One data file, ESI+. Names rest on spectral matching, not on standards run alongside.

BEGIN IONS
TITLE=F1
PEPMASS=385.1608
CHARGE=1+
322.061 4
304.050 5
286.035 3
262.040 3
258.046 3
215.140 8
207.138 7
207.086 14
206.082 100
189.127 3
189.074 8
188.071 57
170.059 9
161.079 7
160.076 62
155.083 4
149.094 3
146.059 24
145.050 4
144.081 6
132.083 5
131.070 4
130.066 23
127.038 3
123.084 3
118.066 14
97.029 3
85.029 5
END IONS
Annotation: C17H25N2O8+; most likely C17H21NO8 as [M+NH4]+. No structure assigned. Likely class: Indoles and derivatives. Observed at 3.3 min.
Ranked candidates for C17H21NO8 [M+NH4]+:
O=C(O)C(Cc1c[nH]c2ccccc12)OC1OC(CO)C(O)C(O)C1O (in silico) 0.12
not listed 0.88
Peak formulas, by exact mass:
85.029 C4H5O2+
118.066 C8H8N+
130.066 C9H8N+
144.081 C10H10N+
160.076 C10H10NO+
188.071 C11H10NO2+
206.082 C11H12NO3+
207.138 C13H19O2+
215.140 C10H19N2O3+

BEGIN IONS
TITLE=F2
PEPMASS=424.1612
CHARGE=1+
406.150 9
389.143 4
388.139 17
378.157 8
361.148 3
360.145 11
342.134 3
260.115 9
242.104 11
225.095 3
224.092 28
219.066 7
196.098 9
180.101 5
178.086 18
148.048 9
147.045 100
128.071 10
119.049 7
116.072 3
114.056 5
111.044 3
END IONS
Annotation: C20H26NO9+; most likely C20H25NO9 as [M+H]+. No structure assigned. Observed at 3.3 min.
Ranked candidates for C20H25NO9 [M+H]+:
O=C(C=Cc1ccc(O)cc1)OCC1OC(O)(CN2CCCC2C(=O)O)C(O)C1O (in silico) 0.10
O=C(C=Cc1ccc(O)cc1)OC1COC(O)(CN2CCCC2C(=O)O)C(O)C1O (in silico) 0.04
not listed 0.86
Peak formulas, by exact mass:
114.056 C5H8NO2+
119.049 C8H7O+
128.071 C6H10NO2+
147.045 C9H7O2+
178.086 C10H12NO2+
196.098 C10H14NO3+
219.066 C12H11O4+
224.092 C11H14NO4+
242.104 C11H16NO5+
260.115 C11H18NO6+
360.145 C19H22NO6+ (loss of CH2O2 + H2O)
378.157 C19H24NO7+ (loss of CH2O2)
388.139 C20H22NO7+ (loss of 2 H2O)
406.150 C20H24NO8+ (loss of H2O)

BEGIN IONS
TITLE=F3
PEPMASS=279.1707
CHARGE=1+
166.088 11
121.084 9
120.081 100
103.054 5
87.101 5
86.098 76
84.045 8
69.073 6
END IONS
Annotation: Neutral formula C15H22N2O3 ([M+H]+); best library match H-Leu-Phe-OH, SMILES CC(C)CC(N)C(=O)NC(Cc1ccccc1)C(=O)O. A positional isomer or stereoisomer could give the same spectrum. (Organic acids and derivatives / Carboxylic acids and derivatives). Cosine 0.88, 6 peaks. Observed at 3.3 min.
Peak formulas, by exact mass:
103.054 C8H7+
120.081 C8H10N+

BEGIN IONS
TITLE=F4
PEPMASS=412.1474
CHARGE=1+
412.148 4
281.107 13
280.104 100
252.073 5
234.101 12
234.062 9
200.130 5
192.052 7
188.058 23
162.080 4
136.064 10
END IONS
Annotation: C16H22N5O8+; most likely C16H21N5O8 as [M+H]+. No structure assigned. Likely class: Purine nucleosides. Observed at 3.4 min.
Ranked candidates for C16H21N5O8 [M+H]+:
CCOC(=O)CC(Nc1ncnc2c1ncn2C1OC(CO)C(O)C1O)C(=O)O (in silico) 0.17
CCOC(=O)C(CC(=O)O)Nc1ncnc2c1ncn2C1OC(CO)C(O)C1O (in silico) 0.05
not listed 0.78
Peak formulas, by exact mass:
136.064 C7H8N2O+•
188.058 C8H6N5O+
234.101 C12H14N2O3+•
252.073 C9H10N5O4+
412.148 C16H22N5O8+ precursor

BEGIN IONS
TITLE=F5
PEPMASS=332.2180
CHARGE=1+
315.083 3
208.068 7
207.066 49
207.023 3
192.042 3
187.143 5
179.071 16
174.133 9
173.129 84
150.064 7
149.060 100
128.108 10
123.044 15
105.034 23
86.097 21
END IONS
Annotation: C15H30N3O5+; most likely C15H29N3O5 as [M+H]+. No structure assigned. Observed at 3.4 min.
Ranked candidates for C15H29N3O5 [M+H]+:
Ser-Leu-Leu, CC(C)CC(NC(=O)C(CC(C)C)NC(=O)C(N)CO)C(=O)O 0.15
Ser-Ile-Leu, CCC(C)C(NC(=O)C(N)CO)C(=O)NC(CC(C)C)C(=O)O 0.05
Ser-Leu-Ile, CCC(C)C(NC(=O)C(CC(C)C)NC(=O)C(N)CO)C(=O)O 0.04
Ser-Ile-Ile, CCC(C)C(NC(=O)C(NC(=O)C(N)CO)C(C)CC)C(=O)O 0.04
not listed 0.72
Peak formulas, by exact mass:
86.097 C5H12N+
105.034 C7H5O+
123.044 C7H7O2+
128.108 C7H14NO+
149.060 C9H9O2+
173.129 C8H17N2O2+
179.071 C10H11O3+

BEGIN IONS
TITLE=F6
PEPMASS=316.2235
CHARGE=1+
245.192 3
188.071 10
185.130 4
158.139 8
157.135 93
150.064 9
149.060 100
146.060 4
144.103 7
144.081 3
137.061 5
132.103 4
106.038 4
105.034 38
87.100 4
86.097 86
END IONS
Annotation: C15H30N3O4+; most likely C15H29N3O4 as [M+H]+. No structure assigned. Observed at 3.4 min.
Ranked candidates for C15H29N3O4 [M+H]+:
Ala-Leu-Leu, CC(C)CC(NC(=O)C(CC(C)C)NC(=O)C(C)N)C(=O)O 0.12
Ala-Leu-Ile, CCC(C)C(NC(=O)C(CC(C)C)NC(=O)C(C)N)C(=O)O 0.05
Ala-Ile-Ile, CCC(C)C(NC(=O)C(NC(=O)C(C)N)C(C)CC)C(=O)O 0.04
Ala-Ile-Leu, CCC(C)C(NC(=O)C(C)N)C(=O)NC(CC(C)C)C(=O)O 0.04
not listed 0.75
Peak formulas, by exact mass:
86.097 C5H12N+
105.034 C7H5O+
137.061 C8H9O2+
144.103 C7H14NO2+
149.060 C9H9O2+
157.135 C8H17N2O+

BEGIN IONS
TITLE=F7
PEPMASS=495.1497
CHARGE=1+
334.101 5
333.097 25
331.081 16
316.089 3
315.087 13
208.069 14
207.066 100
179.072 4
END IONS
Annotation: C23H27O12+; most likely C23H26O12 as [M+H]+. No structure assigned. Observed at 3.5 min.
Ranked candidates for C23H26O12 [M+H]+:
Peruvianoside II, COc1cc(C2CC(=O)c3c(cc(O)cc3OC3OC(CO)C(O)C(O)C3O)O2)cc(OC)c1O 0.07
COc1cc(C2CC(=O)c3c(O)cc(OC4OC(CO)C(O)C(O)C4O)cc3O2)cc(OC)c1O 0.05
not listed 0.88
Peak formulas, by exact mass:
179.072 C10H11O3+
207.066 C11H11O4+
315.087 C17H15O6+
331.081 C17H15O7+
333.097 C17H17O7+

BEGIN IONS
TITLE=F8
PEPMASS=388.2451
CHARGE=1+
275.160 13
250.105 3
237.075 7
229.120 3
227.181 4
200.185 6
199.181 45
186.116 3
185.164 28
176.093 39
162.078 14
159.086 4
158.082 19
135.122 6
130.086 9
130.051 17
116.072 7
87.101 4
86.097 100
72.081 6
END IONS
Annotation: C18H34N3O6+; most likely C18H33N3O6 as [M+H]+. No structure assigned. Observed at 3.5 min.
Peak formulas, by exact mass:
72.081 C4H10N+
86.097 C5H12N+
116.072 C5H10NO2+
130.051 C5H8NO3+
130.086 C6H12NO2+
158.082 C7H12NO3+
162.078 C6H12NO4+
176.093 C7H14NO4+
199.181 C11H23N2O+
275.160 C12H23N2O5+

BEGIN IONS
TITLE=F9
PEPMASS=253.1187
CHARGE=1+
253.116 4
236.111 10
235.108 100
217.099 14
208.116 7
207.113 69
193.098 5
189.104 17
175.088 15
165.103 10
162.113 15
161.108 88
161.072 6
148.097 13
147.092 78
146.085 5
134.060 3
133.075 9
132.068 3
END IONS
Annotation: C12H17N2O4+; most likely C12H16N2O4 as [M+H]+. No structure assigned. Likely class: Diazines. Observed at 3.6 min.
Ranked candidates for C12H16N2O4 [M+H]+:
3-ethyl-2,5-pyrazinedipropanoic acid, CCc1nc(CCC(=O)O)cnc1CCC(=O)O 0.43
Cc1nc(CCC(=O)O)c(C)nc1CCC(=O)O 0.11
O=C(O)CCCc1cnc(CCCC(=O)O)cn1 (in silico) 0.03
not listed 0.43
Peak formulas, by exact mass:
147.092 C9H11N2+
161.072 C9H9N2O+ (loss of C3H8O3)
161.108 C10H13N2+ (loss of C2H4O4)
165.103 C9H13N2O+ (loss of C3H4O3)
175.088 C10H11N2O+ (loss of C2H6O3)
193.098 C10H13N2O2+ (loss of C2H4O2)
207.113 C11H15N2O2+ (loss of CH2O2)
217.099 C12H13N2O2+ (loss of 2 H2O)
235.108 C12H15N2O3+ (loss of H2O)
253.116 C12H17N2O4+ precursor

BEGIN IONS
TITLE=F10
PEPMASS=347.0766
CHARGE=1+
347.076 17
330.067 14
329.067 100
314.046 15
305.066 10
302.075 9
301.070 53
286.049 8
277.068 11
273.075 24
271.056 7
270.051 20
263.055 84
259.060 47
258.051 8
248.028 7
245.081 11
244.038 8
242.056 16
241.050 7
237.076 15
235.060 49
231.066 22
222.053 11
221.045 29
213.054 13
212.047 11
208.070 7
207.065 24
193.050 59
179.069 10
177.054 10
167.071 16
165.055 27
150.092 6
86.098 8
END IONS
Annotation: C17H15O8+; most likely C17H14O8 as [M+H]+. No structure assigned. Observed at 3.6 min.
Peak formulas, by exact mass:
165.055 C9H9O3+
167.071 C9H11O3+
177.054 C10H9O3+
193.050 C10H9O4+
207.065 C11H11O4+
212.047 C13H8O3+•
221.045 C11H9O5+
222.053 C11H10O5+•
231.066 C13H11O4+
235.060 C12H11O5+
241.050 C14H9O4+
245.081 C14H13O4+
259.060 C14H11O5+ (loss of C3H4O3)
263.055 C13H11O6+ (loss of C4H4O2)
301.070 C16H13O6+ (loss of CH2O2)
305.066 C15H13O7+ (loss of C2H2O)
329.067 C17H13O7+ (loss of H2O)
347.076 C17H15O8+ precursor

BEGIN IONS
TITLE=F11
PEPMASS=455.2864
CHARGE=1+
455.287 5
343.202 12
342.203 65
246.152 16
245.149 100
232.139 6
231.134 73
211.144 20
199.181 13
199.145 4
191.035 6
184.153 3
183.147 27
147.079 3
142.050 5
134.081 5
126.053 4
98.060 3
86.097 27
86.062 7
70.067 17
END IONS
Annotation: C22H39N4O6+; most likely C22H38N4O6 as [M+H]+. No structure assigned. Observed at 3.7 min.
Peak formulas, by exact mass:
86.097 C5H12N+
142.050 C6H8NO3+
199.145 C10H19N2O2+
199.181 C11H23N2O+
211.144 C11H19N2O2+
231.134 C10H19N2O4+
245.149 C11H21N2O4+
342.203 C16H28N3O5+
343.202 C20H27N2O3+
455.287 C22H39N4O6+ precursor

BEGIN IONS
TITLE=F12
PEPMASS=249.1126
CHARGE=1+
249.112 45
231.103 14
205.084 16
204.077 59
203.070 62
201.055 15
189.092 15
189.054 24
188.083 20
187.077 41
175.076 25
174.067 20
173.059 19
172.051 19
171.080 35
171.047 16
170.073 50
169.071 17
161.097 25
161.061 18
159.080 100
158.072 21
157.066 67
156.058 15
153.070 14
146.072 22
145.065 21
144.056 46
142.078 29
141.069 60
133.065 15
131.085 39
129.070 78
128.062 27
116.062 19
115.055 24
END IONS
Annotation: The ion is C14H17O4+. Observed at 3.8 min.
Peak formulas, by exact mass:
115.055 C9H7+
116.062 C9H8+•
128.062 C10H8+•
129.070 C10H9+
131.085 C10H11+
133.065 C9H9O+
141.069 C11H9+
142.078 C11H10+•
145.065 C10H9O+
146.072 C10H10O+•
153.070 C12H9+ (loss of C2H8O4)
156.058 C11H8O+•
157.066 C11H9O+ (loss of C3H8O3)
159.080 C11H11O+ (loss of C3H6O3)
161.097 C11H13O+ (loss of C3H4O3)
170.073 C12H10O+•
173.059 C11H9O2+ (loss of C3H8O2)
174.067 C11H10O2+•
175.076 C11H11O2+ (loss of C3H6O2)
187.077 C12H11O2+ (loss of C2H6O2)
189.092 C12H13O2+ (loss of C2H4O2)
201.055 C12H9O3+ (loss of C2H8O)
203.070 C12H11O3+ (loss of C2H6O)
231.103 C14H15O3+ (loss of H2O)
249.112 C14H17O4+ precursor

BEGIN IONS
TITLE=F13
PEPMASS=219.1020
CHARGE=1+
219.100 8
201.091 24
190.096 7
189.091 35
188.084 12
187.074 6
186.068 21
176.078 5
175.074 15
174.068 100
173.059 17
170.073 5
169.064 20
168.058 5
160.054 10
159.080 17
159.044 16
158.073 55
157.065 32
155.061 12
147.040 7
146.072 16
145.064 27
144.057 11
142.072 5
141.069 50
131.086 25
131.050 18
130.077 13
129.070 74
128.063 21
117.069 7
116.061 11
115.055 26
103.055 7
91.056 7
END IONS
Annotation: The ion is C13H15O3+. Observed at 3.9 min.
Peak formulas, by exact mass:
103.055 C8H7+
115.055 C9H7+
117.069 C9H9+
128.063 C10H8+•
129.070 C10H9+ (loss of C3H6O3)
131.050 C9H7O+ (loss of C4H8O2)
131.086 C10H11+ (loss of C3H4O3)
144.057 C10H8O+•
157.065 C11H9O+ (loss of C2H6O2)
158.073 C11H10O+•
159.044 C10H7O2+ (loss of C3H8O)
173.059 C11H9O2+ (loss of C2H6O)
174.068 C11H10O2+•
186.068 C12H10O2+•
188.084 C12H12O2+•
189.091 C12H13O2+ (loss of CH2O)
219.100 C13H15O3+ precursor

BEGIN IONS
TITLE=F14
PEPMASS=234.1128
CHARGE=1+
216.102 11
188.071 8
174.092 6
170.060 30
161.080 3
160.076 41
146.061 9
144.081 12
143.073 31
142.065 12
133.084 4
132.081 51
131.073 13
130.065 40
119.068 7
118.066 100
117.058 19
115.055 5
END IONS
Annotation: The ion is C13H16NO3+. Likely class: Indoles and derivatives. Observed at 4.2 min.
Peak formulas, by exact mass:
115.055 C9H7+
117.058 C8H7N+•
118.066 C8H8N+
130.065 C9H8N+
131.073 C9H9N+•
132.081 C9H10N+
142.065 C10H8N+ (loss of C3H8O3)
143.073 C10H9N+•
144.081 C10H10N+ (loss of C3H6O3)
146.061 C9H8NO+ (loss of C4H8O2)
160.076 C10H10NO+ (loss of C3H6O2)
170.060 C11H8NO+ (loss of C2H8O2)
174.092 C11H12NO+ (loss of C2H4O2)
188.071 C11H10NO2+ (loss of C2H6O)
216.102 C13H14NO2+ (loss of H2O)

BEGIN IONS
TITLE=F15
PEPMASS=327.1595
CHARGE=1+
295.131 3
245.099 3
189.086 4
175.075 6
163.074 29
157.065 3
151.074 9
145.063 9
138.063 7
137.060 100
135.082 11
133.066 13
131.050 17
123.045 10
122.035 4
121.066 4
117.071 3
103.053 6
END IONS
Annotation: Best ion formula, uncertain: C20H23O4+. This ion alone may not settle the call. Observed at 4.2 min.
Peak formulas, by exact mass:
123.045 C7H7O2+
131.050 C9H7O+
133.066 C9H9O+
137.060 C8H9O2+
175.075 C11H11O2+

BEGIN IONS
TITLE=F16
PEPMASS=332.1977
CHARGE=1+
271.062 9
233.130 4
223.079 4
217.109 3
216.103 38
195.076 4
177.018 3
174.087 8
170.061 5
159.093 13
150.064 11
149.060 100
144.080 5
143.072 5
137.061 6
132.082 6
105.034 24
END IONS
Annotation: C18H26N3O3+; most likely C18H25N3O3 as [M+H]+. No structure assigned. Likely class: Carboxylic acids and derivatives. Observed at 4.3 min.
Ranked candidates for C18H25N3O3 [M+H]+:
CCOC(=O)C(Cc1c[nH]c2ccccc12)NC(=O)C(N)C(C)C (in silico) 0.22
not listed 0.78
Peak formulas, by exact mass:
105.034 C7H5O+
132.082 C9H10N+
137.061 C8H9O2+
143.072 C7H11O3+
149.060 C9H9O2+
159.093 C10H11N2+
170.061 C11H8NO+
174.087 C6H12N3O3+
195.076 C9H11N2O3+
216.103 C13H14NO2+

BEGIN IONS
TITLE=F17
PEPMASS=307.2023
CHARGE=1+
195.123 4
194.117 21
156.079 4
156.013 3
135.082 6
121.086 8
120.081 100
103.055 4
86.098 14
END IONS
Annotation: C17H27N2O3+; most likely C17H26N2O3 as [M+H]+. No structure assigned. Likely class: Carboxylic acids and derivatives. Observed at 4.4 min.
Ranked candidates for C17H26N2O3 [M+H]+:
CCOC(=O)C(Cc1ccccc1)NC(=O)C(N)CC(C)C 0.07
CCOC(=O)C(Cc1ccccc1)NC(=O)C(N)C(C)CC (in silico) 0.06
not listed 0.87
Peak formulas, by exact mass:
120.081 C8H10N+
135.082 C9H11O+
194.117 C11H16NO2+

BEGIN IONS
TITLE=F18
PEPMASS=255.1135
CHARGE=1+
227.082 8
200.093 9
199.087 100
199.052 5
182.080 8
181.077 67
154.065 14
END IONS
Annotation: C15H15N2O2+; most likely C15H14N2O2 as [M+H]+. No structure assigned. Observed at 4.5 min.
Ranked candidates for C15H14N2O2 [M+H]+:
CCOC(=O)c1cc2c([nH]c3ccccc32)c(C)n1 0.30
ethyl 1-methyl-5H-pyrido[4,3-b]indole-3-carboxylate, CCOC(=O)c1cc2[nH]c3ccccc3c2c(C)n1 0.03
not listed 0.67
Peak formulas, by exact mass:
154.065 C11H8N+
181.077 C12H9N2+ (loss of C3H6O2)
199.087 C12H11N2O+ (loss of C3H4O)
227.082 C13H11N2O2+ (loss of C2H4)

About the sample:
Source given for the study: food fermentation metagenome
Instrument: maXis
Preparation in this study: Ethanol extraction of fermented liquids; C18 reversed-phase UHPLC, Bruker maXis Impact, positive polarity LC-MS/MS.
Extract: ethanol
Method: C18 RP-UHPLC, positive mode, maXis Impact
Dataset: GFOP - Food - Plate3 fermentedLQ
